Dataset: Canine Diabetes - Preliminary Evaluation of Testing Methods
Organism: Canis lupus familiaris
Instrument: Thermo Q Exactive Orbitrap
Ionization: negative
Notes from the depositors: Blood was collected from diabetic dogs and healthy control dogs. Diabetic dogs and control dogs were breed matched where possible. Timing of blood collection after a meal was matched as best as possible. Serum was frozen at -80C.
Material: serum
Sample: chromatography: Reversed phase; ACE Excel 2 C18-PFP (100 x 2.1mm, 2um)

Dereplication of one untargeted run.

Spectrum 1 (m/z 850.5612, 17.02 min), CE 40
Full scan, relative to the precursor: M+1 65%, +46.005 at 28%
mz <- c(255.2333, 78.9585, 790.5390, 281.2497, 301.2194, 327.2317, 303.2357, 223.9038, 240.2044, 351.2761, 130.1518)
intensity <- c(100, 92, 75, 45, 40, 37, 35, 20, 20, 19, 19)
assignment <- c("C16H31O2-", "O3P-", "C45H77NO8P- loss of C2H4O2", "C18H33O2-", NA, "C15H36O5P-", NA, NA, NA, "C18H39O6-", NA)
Annotation: Fragments are those of a phosphatidylcholine. Mass fits PC 16:0_22:6, C46H80NO8P, as [M+HCOO]-.

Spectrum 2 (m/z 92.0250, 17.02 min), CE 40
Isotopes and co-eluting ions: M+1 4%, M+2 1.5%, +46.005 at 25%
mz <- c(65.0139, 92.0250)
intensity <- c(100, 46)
assignment <- c("C3HN2- loss of HCN", "precursor")
Annotation: Likely formula C4H3N3 ([M-H]-, ion C4H2N3-). Estimated probability 0.97.

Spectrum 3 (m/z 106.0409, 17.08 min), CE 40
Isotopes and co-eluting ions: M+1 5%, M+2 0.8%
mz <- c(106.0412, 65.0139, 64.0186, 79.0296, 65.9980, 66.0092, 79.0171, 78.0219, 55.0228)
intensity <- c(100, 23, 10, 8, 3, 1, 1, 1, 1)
assignment <- c("precursor", "C3HN2- loss of C2H3N", "C4H2N- loss of CH2N2", "C4H3N2- loss of HCN", NA, NA, NA, NA, NA)
Annotation: Likely formula C5H5N3 ([M-H]-, ion C5H4N3-). Estimated probability 0.97.

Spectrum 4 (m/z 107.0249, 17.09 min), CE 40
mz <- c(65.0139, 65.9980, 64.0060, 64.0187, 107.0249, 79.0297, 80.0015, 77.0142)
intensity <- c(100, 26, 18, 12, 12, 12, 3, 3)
assignment <- c("C3HN2- loss of C2H2O", "C3NO- loss of C2H3N", "C3N2-•", "C4H2N- loss of HNCO", "precursor", "C4H3N2- loss of CO", NA, NA)
Annotation: Likely formula C5H4N2O ([M-H]-, ion C5H3N2O-). Estimated probability 0.96.
Chance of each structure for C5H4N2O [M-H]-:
  11% 2-(1-hydroxyethylidene)propanedinitrile, CC(O)=C(C#N)C#N
  4% 5-methyl-1,2-oxazole-4-carbonitrile, Cc1oncc1C#N
  85% none of these

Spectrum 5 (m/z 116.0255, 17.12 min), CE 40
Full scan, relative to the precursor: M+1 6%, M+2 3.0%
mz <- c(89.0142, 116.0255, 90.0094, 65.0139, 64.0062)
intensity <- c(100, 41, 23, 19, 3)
assignment <- c(NA, "precursor", "C4N3- loss of C2H2", NA, NA)
Annotation: Likely formula C6H3N3 ([M-H]-, ion C6H2N3-). Estimated probability 0.99.
Chance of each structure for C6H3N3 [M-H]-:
  12% prop-1-ene-1,1,3-tricarbonitrile, N#CCC=C(C#N)C#N
  3% 1H-pyrrole-3,4-dicarbonitrile, N#Cc1c[nH]cc1C#N
  3% 1H-pyrrole-2,3-dicarbonitrile, N#Cc1cc[nH]c1C#N
  82% none of these

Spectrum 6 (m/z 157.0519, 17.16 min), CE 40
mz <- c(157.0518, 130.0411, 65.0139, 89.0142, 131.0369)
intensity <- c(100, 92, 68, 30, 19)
assignment <- c("precursor", "C7H4N3- loss of HCN", "C3HN2- loss of C5H4N2", NA, NA)
Annotation: Likely formula C8H6N4 ([M-H]-, ion C8H5N4-). Estimated probability 0.94.
Chance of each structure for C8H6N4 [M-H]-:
  14% 5,6-dimethylpyrazine-2,3-dicarbonitrile, Cc1nc(C#N)c(C#N)nc1C
  86% none of these

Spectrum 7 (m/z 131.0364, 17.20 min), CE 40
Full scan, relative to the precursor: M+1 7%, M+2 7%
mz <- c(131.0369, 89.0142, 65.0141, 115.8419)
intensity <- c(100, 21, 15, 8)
assignment <- c("precursor", NA, "C3HN2- loss of C3H2N2", NA)
Annotation: Ion formula C6H3N4-; adduct and structure open. Estimated probability 1.00.

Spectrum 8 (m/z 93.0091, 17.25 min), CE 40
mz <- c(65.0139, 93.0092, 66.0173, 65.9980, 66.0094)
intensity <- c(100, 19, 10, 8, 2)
assignment <- c("C3HN2- loss of CO", "precursor", NA, "C3NO- loss of HCN", NA)
Annotation: Likely formula C4H2N2O ([M-H]-, ion C4HN2O-). Estimated probability 0.95.
Chance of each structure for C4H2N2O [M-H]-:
  40% 2-(hydroxymethylidene)propanedinitrile, N#CC(C#N)=CO
  60% none of these
